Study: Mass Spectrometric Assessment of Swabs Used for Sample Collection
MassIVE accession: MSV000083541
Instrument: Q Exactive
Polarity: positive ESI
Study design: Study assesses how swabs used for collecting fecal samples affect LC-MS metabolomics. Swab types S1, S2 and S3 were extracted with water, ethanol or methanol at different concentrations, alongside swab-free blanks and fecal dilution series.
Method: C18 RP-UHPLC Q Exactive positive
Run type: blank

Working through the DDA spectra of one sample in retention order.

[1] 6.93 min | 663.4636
• 57.0703 <56> [C4H9+]
• 71.0859 <59> [C5H11+]
• 73.0649 <14> [C4H9O+]
• 85.1012 <45> [C6H13+]
• 87.0442 <54> [C4H7O2+]
• 89.0598 <229> [C4H9O2+]
• 121.0648 <31> [C8H9O+]
• 133.0859 <107> [C6H13O3+]
• 177.1127 <29> [C8H17O4+]
• 663.4669 <1000> [C33H68NaO11+ precursor]
ID: Ion C33H68NaO11+, likely [M+Na]+ of C33H68O11; structure open. Likely class: Organooxygen compounds. This ion alone may not settle the call.

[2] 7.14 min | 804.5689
• 57.0704 <386> [C4H9+]
• 71.0858 <379> [C5H11+]
• 85.1011 <290> [C6H13+]
• 87.0442 <228> [C4H7O2+]
• 89.0598 <730> [C4H9O2+]
• 103.0390 <1000> [C4H7O3+]
• 117.0908 <133> [C6H13O2+]
• 133.0860 <302> [C6H13O3+]
• 147.0653 <102> [C6H11O4+]
• 177.1121 <123> [C8H17O4+]
ID: Ion C39H82NO15+, likely [M+NH4]+ of C39H78O15; structure open. Likely class: Carboxylic acids and derivatives.
Chance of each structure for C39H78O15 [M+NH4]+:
- CCCCCCCCCCCCCOCCOCCOCCOCCOCCOCCOCCOCCOCCOCCOCCOCCOCC(=O)O (44%)
- CCCCCCCCCCCCCOC(=O)COCCOCCOCCOCCOCCOCCOCCOCCOCCOCCOCCOCCO (in silico) (3%)
- CCCCCCCCCCCCOCCOCCOCCOCCOCCOCCOCCOCCOCCOCCOCCOCCOCC(=O)OC (3%)
- something else (50%)

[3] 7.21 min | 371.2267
• 57.0704 <173> [C4H9+]
• 71.0858 <133> [C5H11+]
• 85.1013 <71> [C6H13+]
• 87.0443 <42> [C4H7O2+]
• 89.0598 <1000> [C4H9O2+]
• 133.0860 <479> [C6H13O3+]
• 138.0327 <24>
• 160.0458 <21>
• 177.1122 <95> [C8H17O4+ (C8H18O5 lost)]
• 182.0587 <22>
ID: Ion formula C16H35O9+; adduct and structure open. Likely class: Organooxygen compounds. May be an in-source fragment.

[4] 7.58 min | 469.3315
• 70.9217 <46>
• 95.0856 <96> [C7H11+]
• 221.2569 <51>
• 381.3133 <70>
• 423.3256 <229> [C29H43O2+ (CH2O2 lost)]
• 469.3306 <1000> [C30H45O4+ precursor]
ID: Ion formula C30H45O4+; adduct and structure open.

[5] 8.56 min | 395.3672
• 81.0702 <266> [C6H9+]
• 95.0855 <258> [C7H11+]
• 105.0700 <480> [C8H9+]
• 109.1012 <217> [C8H13+]
• 133.1015 <239> [C10H13+]
• 147.1169 <232> [C11H15+]
• 159.1169 <610> [C12H15+]
• 173.1324 <279> [C13H17+]
• 213.1641 <231> [C16H21+ (C13H26 lost)]
• 395.3679 <1000> [C29H47+ precursor]
ID: Ion formula C29H47+; adduct and structure open. Likely class: Steroids and steroid derivatives.
